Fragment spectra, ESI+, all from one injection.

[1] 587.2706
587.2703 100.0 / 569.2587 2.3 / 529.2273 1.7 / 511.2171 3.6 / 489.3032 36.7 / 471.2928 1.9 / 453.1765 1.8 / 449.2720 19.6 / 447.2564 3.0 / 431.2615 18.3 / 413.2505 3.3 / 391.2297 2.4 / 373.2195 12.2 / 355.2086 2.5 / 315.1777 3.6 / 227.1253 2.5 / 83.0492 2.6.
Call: Unassigned. RT 4.7 min.

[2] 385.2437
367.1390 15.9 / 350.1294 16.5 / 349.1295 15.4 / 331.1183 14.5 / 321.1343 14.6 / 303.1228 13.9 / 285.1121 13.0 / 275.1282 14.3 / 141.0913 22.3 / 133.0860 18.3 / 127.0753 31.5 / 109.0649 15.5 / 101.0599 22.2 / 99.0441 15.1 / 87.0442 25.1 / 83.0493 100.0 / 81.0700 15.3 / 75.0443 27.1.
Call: Likely formula C17H36O9 ([M+H]+, ion C17H37O9+). RT 4.1 min.
Annotated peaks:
- 141.0913 = C8H13O2+
- 133.0860 = C6H13O3+
- 127.0753 = C7H11O2+
- 109.0649 = C7H9O+
- 101.0599 = C5H9O2+
- 99.0441 = C5H7O2+
- 87.0442 = C4H7O2+
- 83.0493 = C5H7O+
- 81.0700 = C6H9+
- 75.0443 = C3H7O2+

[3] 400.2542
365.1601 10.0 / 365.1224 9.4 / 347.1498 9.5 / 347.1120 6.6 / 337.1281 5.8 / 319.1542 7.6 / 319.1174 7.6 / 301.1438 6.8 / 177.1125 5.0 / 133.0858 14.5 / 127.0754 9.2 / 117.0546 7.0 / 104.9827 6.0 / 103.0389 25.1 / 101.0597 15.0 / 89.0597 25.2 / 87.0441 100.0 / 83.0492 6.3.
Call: Likely formula C17H34O9 ([M+NH4]+, ion C17H38NO9+). RT 4.9 min.
Annotated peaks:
- 177.1125 = C8H17O4+
- 133.0858 = C6H13O3+
- 127.0754 = C7H11O2+
- 117.0546 = C5H9O3+
- 104.9827 = C2HO5+
- 103.0389 = C4H7O3+
- 101.0597 = C5H9O2+
- 89.0597 = C4H9O2+
- 87.0441 = C4H7O2+
- 83.0492 = C5H7O+

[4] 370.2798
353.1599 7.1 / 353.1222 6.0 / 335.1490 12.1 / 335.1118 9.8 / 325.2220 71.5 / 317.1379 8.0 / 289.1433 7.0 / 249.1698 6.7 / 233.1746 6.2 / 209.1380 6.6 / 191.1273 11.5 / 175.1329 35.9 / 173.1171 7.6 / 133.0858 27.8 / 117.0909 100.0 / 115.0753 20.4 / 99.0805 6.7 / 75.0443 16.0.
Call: Likely formula C17H36O7 ([M+NH4]+, ion C17H40NO7+). RT 4.5 min.
Annotated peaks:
- 325.2220 = C15H33O7+ (C2H7N lost)
- 209.1380 = C9H21O5+
- 191.1273 = C9H19O4+
- 175.1329 = C9H19O3+
- 173.1171 = C9H17O3+
- 133.0858 = C6H13O3+
- 117.0909 = C6H13O2+
- 115.0753 = C6H11O2+
- 99.0805 = C6H11O+
- 75.0443 = C3H7O2+

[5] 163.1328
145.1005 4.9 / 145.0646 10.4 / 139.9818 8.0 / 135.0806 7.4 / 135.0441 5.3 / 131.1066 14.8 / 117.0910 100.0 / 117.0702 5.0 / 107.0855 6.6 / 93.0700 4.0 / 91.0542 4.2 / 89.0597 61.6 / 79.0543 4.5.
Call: Likely formula C8H18O3 ([M+H]+, ion C8H19O3+). RT 4.6 min.
Annotated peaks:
- 131.1066 = C7H15O2+ (CH4O lost)
- 117.0910 = C6H13O2+ (C2H6O lost)
- 93.0700 = C7H9+ (CH10O3 lost)
- 89.0597 = C4H9O2+ (C4H10O lost)
- 79.0543 = C6H7+ (C2H12O3 lost)
Ranked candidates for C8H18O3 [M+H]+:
- Diethylene glycol diethyl ether, CCOCCOCCOCC: 31%
- 2,2-diethoxy-1-methoxypropane, CCOC(C)(COC)OCC: 12%
- 1,1,2-triethoxyethane, CCOCC(OCC)OCC: 5%
- 1,1-diethoxy-3-methoxypropane, CCOC(CCOC)OCC: 3%
- 1,1-diethoxy-2-methoxypropane, CCOC(OCC)C(C)OC: 3%
- other: 46%

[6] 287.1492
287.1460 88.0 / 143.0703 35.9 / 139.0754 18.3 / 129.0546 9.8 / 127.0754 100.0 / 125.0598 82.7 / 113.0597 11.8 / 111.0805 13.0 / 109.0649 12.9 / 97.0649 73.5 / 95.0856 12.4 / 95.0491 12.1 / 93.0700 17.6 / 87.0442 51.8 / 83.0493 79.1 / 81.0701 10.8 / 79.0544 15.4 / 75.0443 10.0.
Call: Unassigned. RT 4.0 min.

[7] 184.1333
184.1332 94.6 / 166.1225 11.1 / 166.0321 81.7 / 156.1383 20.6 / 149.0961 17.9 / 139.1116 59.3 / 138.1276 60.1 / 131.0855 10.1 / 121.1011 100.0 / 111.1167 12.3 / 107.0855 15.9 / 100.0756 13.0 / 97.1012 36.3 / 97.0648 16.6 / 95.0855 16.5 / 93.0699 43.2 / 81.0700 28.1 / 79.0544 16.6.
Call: Composition C10H18NO2+; not identified further. RT 5.0 min.
Annotated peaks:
- 184.1332 = C10H18NO2+ precursor
- 166.1225 = C10H16NO+ (H2O lost)
- 156.1383 = C9H18NO+ (CO lost)
- 149.0961 = C10H13O+ (H2O + NH3 lost)
- 139.1116 = C9H15O+ (CH3NO lost)
- 138.1276 = C9H16N+ (CH2O2 lost)
- 131.0855 = C10H11+ (2 H2O + NH3 lost)
- 121.1011 = C9H13+ (CH5NO2 lost)
- 111.1167 = C8H15+ (C2H3NO2 lost)
- 107.0855 = C8H11+ (C2H7NO2 lost)
- 100.0756 = C5H10NO+ (C5H8O lost)
- 97.1012 = C7H13+ (C3H5NO2 lost)
- 97.0648 = C6H9O+ (C4H9NO lost)
- 95.0855 = C7H11+ (C3H7NO2 lost)
- 93.0699 = C7H9+ (C3H9NO2 lost)
- 81.0700 = C6H9+
- 79.0544 = C6H7+

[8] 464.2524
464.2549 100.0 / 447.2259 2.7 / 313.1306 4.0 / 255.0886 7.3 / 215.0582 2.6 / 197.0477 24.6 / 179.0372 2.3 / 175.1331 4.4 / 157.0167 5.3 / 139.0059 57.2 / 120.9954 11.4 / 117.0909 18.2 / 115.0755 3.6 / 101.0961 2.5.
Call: Likely formula C18H38O10S ([M+NH4]+, ion C18H42NO10S+). RT 4.7 min.
Annotated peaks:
- 464.2549 = C18H42NO10S+ precursor
- 447.2259 = C18H39O10S+ (NH3 lost)
- 215.0582 = C6H15O6S+
- 197.0477 = C6H13O5S+
- 179.0372 = C6H11O4S+
- 175.1331 = C9H19O3+
- 157.0167 = C3H9O5S+
- 139.0059 = C3H7O4S+
- 120.9954 = C3H5O3S+
- 117.0909 = C6H13O2+
- 115.0755 = C6H11O2+
- 101.0961 = C6H13O+

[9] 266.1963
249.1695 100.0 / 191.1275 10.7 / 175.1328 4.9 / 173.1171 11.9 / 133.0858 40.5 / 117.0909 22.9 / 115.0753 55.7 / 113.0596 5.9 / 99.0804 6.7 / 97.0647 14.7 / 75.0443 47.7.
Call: Likely formula C12H24O5 ([M+NH4]+, ion C12H28NO5+). RT 4.4 min.
Annotated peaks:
- 249.1695 = C12H25O5+ (NH3 lost)
- 191.1275 = C9H19O4+ (C3H9NO lost)
- 175.1328 = C9H19O3+ (C3H9NO2 lost)
- 173.1171 = C9H17O3+ (C3H11NO2 lost)
- 133.0858 = C6H13O3+
- 117.0909 = C6H13O2+
- 115.0753 = C6H11O2+
- 113.0596 = C6H9O2+
- 99.0804 = C6H11O+
- 97.0647 = C6H9O+
- 75.0443 = C3H7O2+

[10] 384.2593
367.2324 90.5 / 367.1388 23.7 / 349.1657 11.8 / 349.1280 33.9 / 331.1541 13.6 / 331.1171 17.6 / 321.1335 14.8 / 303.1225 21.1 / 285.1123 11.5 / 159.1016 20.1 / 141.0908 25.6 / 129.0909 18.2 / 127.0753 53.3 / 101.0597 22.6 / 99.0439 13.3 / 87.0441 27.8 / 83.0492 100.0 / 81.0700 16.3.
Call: Likely formula C17H34O8 ([M+NH4]+, ion C17H38NO8+). RT 4.4 min.
Annotated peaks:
- 367.2324 = C17H35O8+ (NH3 lost)
- 159.1016 = C8H15O3+
- 141.0908 = C8H13O2+
- 129.0909 = C7H13O2+
- 127.0753 = C7H11O2+
- 101.0597 = C5H9O2+
- 99.0439 = C5H7O2+
- 87.0441 = C4H7O2+
- 83.0492 = C5H7O+
- 81.0700 = C6H9+

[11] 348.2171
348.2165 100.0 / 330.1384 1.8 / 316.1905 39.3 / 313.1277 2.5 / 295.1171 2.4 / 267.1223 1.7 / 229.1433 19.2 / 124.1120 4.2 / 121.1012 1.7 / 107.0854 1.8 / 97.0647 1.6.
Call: Likely formula C20H29NO4 ([M+H]+, ion C20H30NO4+). RT 4.9 min.
Annotated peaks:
- 348.2165 = C20H30NO4+ precursor
- 316.1905 = C19H26NO3+ (CH4O lost)
- 229.1433 = C12H21O4+
- 124.1120 = C8H14N+
- 121.1012 = C9H13+
- 107.0854 = C8H11+
- 97.0647 = C6H9O+

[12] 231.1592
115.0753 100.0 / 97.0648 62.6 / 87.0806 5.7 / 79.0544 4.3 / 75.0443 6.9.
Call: Composition C12H23O4+; not identified further. RT 4.5 min.
Annotated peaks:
- 115.0753 = C6H11O2+
- 97.0648 = C6H9O+
- 87.0806 = C5H11O+
- 79.0544 = C6H7+
- 75.0443 = C3H7O2+

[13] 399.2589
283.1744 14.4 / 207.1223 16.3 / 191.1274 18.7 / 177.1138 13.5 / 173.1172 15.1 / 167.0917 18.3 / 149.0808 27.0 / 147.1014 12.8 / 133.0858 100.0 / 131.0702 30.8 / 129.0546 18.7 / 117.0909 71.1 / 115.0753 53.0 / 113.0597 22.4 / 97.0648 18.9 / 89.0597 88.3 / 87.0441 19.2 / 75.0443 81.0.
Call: Likely formula C18H38O9 ([M+H]+, ion C18H39O9+). RT 4.5 min.
Annotated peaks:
- 283.1744 = C12H27O7+
- 207.1223 = C9H19O5+
- 191.1274 = C9H19O4+
- 173.1172 = C9H17O3+
- 167.0917 = C6H15O5+
- 149.0808 = C6H13O4+
- 147.1014 = C7H15O3+
- 133.0858 = C6H13O3+
- 131.0702 = C6H11O3+
- 129.0546 = C6H9O3+
- 117.0909 = C6H13O2+
- 115.0753 = C6H11O2+
- 113.0597 = C6H9O2+
- 97.0648 = C6H9O+
- 89.0597 = C4H9O2+
- 87.0441 = C4H7O2+
- 75.0443 = C3H7O2+

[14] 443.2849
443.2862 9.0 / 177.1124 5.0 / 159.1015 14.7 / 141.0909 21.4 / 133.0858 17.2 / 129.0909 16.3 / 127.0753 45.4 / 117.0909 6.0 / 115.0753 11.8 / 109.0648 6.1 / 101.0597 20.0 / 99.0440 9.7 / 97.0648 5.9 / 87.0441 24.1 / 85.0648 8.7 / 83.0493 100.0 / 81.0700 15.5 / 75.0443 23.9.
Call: Best ion formula, uncertain: C20H43O10+. RT 4.8 min.
Annotated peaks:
- 443.2862 = C20H43O10+ precursor
- 177.1124 = C8H17O4+
- 159.1015 = C8H15O3+
- 141.0909 = C8H13O2+
- 133.0858 = C6H13O3+
- 129.0909 = C7H13O2+
- 127.0753 = C7H11O2+
- 117.0909 = C6H13O2+
- 115.0753 = C6H11O2+
- 109.0648 = C7H9O+
- 101.0597 = C5H9O2+
- 99.0440 = C5H7O2+
- 97.0648 = C6H9O+
- 87.0441 = C4H7O2+
- 85.0648 = C5H9O+
- 83.0493 = C5H7O+
- 81.0700 = C6H9+
- 75.0443 = C3H7O2+

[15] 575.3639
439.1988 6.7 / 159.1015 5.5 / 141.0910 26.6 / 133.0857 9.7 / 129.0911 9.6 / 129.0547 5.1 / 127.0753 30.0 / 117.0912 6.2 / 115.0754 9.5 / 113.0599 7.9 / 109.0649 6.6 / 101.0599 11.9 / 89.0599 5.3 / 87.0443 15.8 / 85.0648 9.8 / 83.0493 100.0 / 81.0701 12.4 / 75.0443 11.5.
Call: Composition C26H55O13+; not identified further. This ion alone may not settle the call. RT 5.1 min.
Annotated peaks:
- 159.1015 = C8H15O3+
- 141.0910 = C8H13O2+
- 133.0857 = C6H13O3+
- 129.0911 = C7H13O2+
- 129.0547 = C6H9O3+
- 127.0753 = C7H11O2+
- 117.0912 = C6H13O2+
- 115.0754 = C6H11O2+
- 113.0599 = C6H9O2+
- 109.0649 = C7H9O+
- 101.0599 = C5H9O2+
- 89.0599 = C4H9O2+
- 87.0443 = C4H7O2+
- 85.0648 = C5H9O+
- 83.0493 = C5H7O+
- 81.0701 = C6H9+
- 75.0443 = C3H7O2+

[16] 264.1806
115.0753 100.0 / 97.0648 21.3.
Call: Likely formula C12H22O5 ([M+NH4]+, ion C12H26NO5+). RT 4.5 min.
Annotated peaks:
- 115.0753 = C6H11O2+
- 97.0648 = C6H9O+

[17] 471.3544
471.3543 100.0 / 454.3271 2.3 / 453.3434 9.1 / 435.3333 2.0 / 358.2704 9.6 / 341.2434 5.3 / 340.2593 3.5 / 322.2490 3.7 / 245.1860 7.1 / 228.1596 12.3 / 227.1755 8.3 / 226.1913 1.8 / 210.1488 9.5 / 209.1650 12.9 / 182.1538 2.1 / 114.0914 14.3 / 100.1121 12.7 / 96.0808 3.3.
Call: Likely formula C24H46N4O5 ([M+H]+, ion C24H47N4O5+). Likely class: Fatty Acyls. RT 4.0 min.
Annotated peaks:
- 471.3543 = C24H47N4O5+ precursor
- 454.3271 = C24H44N3O5+ (NH3 lost)
- 453.3434 = C24H45N4O4+ (H2O lost)
- 435.3333 = C24H43N4O3+ (2 H2O lost)
- 358.2704 = C18H36N3O4+
- 341.2434 = C18H33N2O4+
- 340.2593 = C18H34N3O3+
- 322.2490 = C18H32N3O2+
- 245.1860 = C12H25N2O3+
- 228.1596 = C12H22NO3+
- 227.1755 = C12H23N2O2+
- 226.1913 = C12H24N3O+
- 210.1488 = C12H20NO2+
- 209.1650 = C12H21N2O+
- 182.1538 = C11H20NO+
- 114.0914 = C6H12NO+
- 100.1121 = C6H14N+
- 96.0808 = C6H10N+

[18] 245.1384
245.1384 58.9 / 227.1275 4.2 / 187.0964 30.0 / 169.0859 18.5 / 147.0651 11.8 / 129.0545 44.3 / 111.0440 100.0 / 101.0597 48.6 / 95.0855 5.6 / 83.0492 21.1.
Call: Composition C12H21O5+; not identified further. RT 4.8 min.
Annotated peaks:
- 245.1384 = C12H21O5+ precursor
- 227.1275 = C12H19O4+ (H2O lost)
- 187.0964 = C9H15O4+ (C3H6O lost)
- 169.0859 = C9H13O3+ (C3H8O2 lost)
- 147.0651 = C6H11O4+ (C6H10O lost)
- 129.0545 = C6H9O3+
- 111.0440 = C6H7O2+
- 101.0597 = C5H9O2+
- 95.0855 = C7H11+
- 83.0492 = C5H7O+

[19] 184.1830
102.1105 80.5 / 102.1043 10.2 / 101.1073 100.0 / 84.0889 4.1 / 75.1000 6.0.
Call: No annotation. RT 4.3 min.

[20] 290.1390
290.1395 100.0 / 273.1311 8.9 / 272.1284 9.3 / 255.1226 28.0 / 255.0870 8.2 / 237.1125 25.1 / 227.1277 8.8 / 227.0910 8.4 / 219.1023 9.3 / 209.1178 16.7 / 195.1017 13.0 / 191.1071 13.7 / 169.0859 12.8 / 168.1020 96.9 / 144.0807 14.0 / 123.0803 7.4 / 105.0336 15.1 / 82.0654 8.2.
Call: Likely formula C16H19NO4 ([M+H]+, ion C16H20NO4+). RT 4.1 min.
Annotated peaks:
- 290.1395 = C16H20NO4+ precursor
- 272.1284 = C16H18NO3+ (H2O lost)
- 237.1125 = C13H17O4+ (C3H3N lost)
- 219.1023 = C13H15O3+ (C3H5NO lost)
- 209.1178 = C12H17O3+ (C4H3NO lost)
- 195.1017 = C11H15O3+ (C5H5NO lost)
- 191.1071 = C12H15O2+ (C4H5NO2 lost)
- 169.0859 = C9H13O3+
- 168.1020 = C9H14NO2+
- 144.0807 = C10H10N+
- 123.0803 = C8H11O+
- 105.0336 = C7H5O+
- 82.0654 = C5H8N+
Ranked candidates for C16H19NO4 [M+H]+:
- Benzoylecgonine, CN1C2CCC1C(C(=O)O)C(OC(=O)c1ccccc1)C2: 22%
- other: 78%

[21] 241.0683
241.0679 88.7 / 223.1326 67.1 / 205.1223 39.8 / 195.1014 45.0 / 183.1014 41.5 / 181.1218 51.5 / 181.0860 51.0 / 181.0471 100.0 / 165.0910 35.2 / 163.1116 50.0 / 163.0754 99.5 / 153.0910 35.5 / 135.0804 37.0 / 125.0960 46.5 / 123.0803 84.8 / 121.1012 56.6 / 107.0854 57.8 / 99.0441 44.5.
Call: Likely formula C9H14O6 ([M+Na]+, ion C9H14NaO6+). RT 5.0 min.
Annotated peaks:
- 241.0679 = C9H14NaO6+ precursor
- 181.0471 = C7H10NaO4+ (C2H4O2 lost)
- 123.0803 = C8H11O+
- 99.0441 = C5H7O2+
Ranked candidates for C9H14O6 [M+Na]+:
- triacetin, CC(=O)OCC(COC(C)=O)OC(C)=O: 19%
- 1,1-diacetyloxypropan-2-yl acetate, CC(=O)OC(C)C(OC(C)=O)OC(C)=O: 8%
- other: 73%

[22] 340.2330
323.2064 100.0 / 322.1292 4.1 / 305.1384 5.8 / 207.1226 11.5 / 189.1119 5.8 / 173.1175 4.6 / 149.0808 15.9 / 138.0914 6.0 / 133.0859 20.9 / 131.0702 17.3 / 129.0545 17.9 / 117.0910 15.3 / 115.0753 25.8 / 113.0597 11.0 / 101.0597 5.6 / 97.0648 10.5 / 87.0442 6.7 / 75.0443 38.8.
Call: Likely formula C15H30O7 ([M+NH4]+, ion C15H34NO7+). RT 4.7 min.
Annotated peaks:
- 323.2064 = C15H31O7+ (NH3 lost)
- 207.1226 = C9H19O5+
- 173.1175 = C9H17O3+
- 149.0808 = C6H13O4+
- 133.0859 = C6H13O3+
- 131.0702 = C6H11O3+
- 129.0545 = C6H9O3+
- 117.0910 = C6H13O2+
- 115.0753 = C6H11O2+
- 113.0597 = C6H9O2+
- 101.0597 = C5H9O2+
- 97.0648 = C6H9O+
- 87.0442 = C4H7O2+
- 75.0443 = C3H7O2+

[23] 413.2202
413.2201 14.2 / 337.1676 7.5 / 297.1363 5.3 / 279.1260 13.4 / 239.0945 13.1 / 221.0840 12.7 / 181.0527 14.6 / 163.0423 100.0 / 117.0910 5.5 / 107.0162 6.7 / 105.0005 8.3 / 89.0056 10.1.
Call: Unknown. RT 4.6 min.

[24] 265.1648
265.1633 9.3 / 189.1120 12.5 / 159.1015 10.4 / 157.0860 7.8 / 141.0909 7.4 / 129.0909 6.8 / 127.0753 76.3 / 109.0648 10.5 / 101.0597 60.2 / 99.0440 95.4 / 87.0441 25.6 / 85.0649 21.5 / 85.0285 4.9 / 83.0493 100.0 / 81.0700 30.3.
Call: Likely formula C12H24O6 ([M+H]+, ion C12H25O6+). RT 4.1 min.
Annotated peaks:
- 265.1633 = C12H25O6+ precursor
- 189.1120 = C9H17O4+ (C3H8O2 lost)
- 159.1015 = C8H15O3+
- 141.0909 = C8H13O2+
- 129.0909 = C7H13O2+
- 127.0753 = C7H11O2+
- 109.0648 = C7H9O+
- 101.0597 = C5H9O2+
- 99.0440 = C5H7O2+
- 87.0441 = C4H7O2+
- 85.0649 = C5H9O+
- 85.0285 = C4H5O2+
- 83.0493 = C5H7O+
- 81.0700 = C6H9+

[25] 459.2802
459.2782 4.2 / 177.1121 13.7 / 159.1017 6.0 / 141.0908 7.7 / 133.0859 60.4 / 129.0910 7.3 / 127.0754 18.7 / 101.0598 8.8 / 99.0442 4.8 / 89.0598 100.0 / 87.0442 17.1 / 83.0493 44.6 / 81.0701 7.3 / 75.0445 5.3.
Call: Composition C20H43O11+; not identified further. RT 4.1 min.
Annotated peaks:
- 459.2782 = C20H43O11+ precursor
- 177.1121 = C8H17O4+
- 159.1017 = C8H15O3+
- 141.0908 = C8H13O2+
- 133.0859 = C6H13O3+
- 129.0910 = C7H13O2+
- 127.0754 = C7H11O2+
- 101.0598 = C5H9O2+
- 99.0442 = C5H7O2+
- 89.0598 = C4H9O2+
- 87.0442 = C4H7O2+
- 83.0493 = C5H7O+
- 81.0701 = C6H9+
- 75.0445 = C3H7O2+

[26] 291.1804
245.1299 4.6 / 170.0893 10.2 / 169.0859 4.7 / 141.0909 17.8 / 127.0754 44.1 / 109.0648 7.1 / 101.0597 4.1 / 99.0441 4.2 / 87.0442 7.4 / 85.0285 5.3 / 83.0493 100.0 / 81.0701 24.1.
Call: Likely formula C14H26O6 ([M+H]+, ion C14H27O6+). RT 4.0 min.
Annotated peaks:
- 141.0909 = C8H13O2+
- 127.0754 = C7H11O2+
- 109.0648 = C7H9O+
- 101.0597 = C5H9O2+
- 99.0441 = C5H7O2+
- 87.0442 = C4H7O2+
- 85.0285 = C4H5O2+
- 83.0493 = C5H7O+
- 81.0701 = C6H9+

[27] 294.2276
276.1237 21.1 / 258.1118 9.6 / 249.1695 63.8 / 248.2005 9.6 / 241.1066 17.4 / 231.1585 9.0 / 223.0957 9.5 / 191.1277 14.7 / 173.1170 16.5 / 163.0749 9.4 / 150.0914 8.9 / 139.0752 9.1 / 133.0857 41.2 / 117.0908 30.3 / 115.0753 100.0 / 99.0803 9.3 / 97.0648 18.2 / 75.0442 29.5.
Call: Composition C14H32NO5+; not identified further. RT 4.5 min.
Annotated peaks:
- 249.1695 = C12H25O5+ (C2H7N lost)
- 231.1585 = C12H23O4+ (C2H9NO lost)
- 191.1277 = C9H19O4+
- 150.0914 = C9H12NO+
- 139.0752 = C8H11O2+
- 133.0857 = C6H13O3+
- 117.0908 = C6H13O2+
- 115.0753 = C6H11O2+
- 99.0803 = C6H11O+
- 97.0648 = C6H9O+
- 75.0442 = C3H7O2+

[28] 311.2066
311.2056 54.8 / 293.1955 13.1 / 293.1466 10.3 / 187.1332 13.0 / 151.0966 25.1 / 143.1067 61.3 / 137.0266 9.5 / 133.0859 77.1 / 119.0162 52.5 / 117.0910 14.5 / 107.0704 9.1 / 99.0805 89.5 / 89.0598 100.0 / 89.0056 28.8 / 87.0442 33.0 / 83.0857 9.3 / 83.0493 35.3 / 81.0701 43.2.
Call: Likely formula C14H30O7 ([M+H]+, ion C14H31O7+). RT 4.2 min.
Annotated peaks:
- 311.2056 = C14H31O7+ precursor
- 293.1955 = C14H29O6+ (H2O lost)
- 151.0966 = C6H15O4+
- 143.1067 = C8H15O2+
- 133.0859 = C6H13O3+
- 117.0910 = C6H13O2+
- 107.0704 = C4H11O3+
- 99.0805 = C6H11O+
- 89.0598 = C4H9O2+
- 87.0442 = C4H7O2+
- 83.0857 = C6H11+
- 83.0493 = C5H7O+
- 81.0701 = C6H9+

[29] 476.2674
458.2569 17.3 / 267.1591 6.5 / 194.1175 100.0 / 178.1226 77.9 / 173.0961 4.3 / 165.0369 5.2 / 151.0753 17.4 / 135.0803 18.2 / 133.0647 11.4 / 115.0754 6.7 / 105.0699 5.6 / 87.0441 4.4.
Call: Best formula C23H41NO7S as [M+H]+; not identified further. RT 4.7 min.
Annotated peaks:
- 458.2569 = C23H40NO6S+ (H2O lost)
- 267.1591 = C15H23O4+
- 194.1175 = C11H16NO2+
- 178.1226 = C11H16NO+
- 173.0961 = C12H13O+
- 165.0369 = C9H9OS+
- 151.0753 = C9H11O2+
- 135.0803 = C9H11O+
- 133.0647 = C9H9O+
- 115.0754 = C6H11O2+
- 105.0699 = C8H9+
- 87.0441 = C4H7O2+

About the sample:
Source given for the study: environmental samples
Acquired on: Q Exactive
Preparation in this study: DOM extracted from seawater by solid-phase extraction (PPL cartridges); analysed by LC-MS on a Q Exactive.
Sample metadata: extract: solid-phase extraction (PPL); material: coral reef seawater dissolved organic matter; method: Q Exactive LC-MS; setting: coral reef
Dataset: DOM - Curacao Coral Reef
Keywords: DOM, Coral Reef, Curacao, non-targted Metabolomics
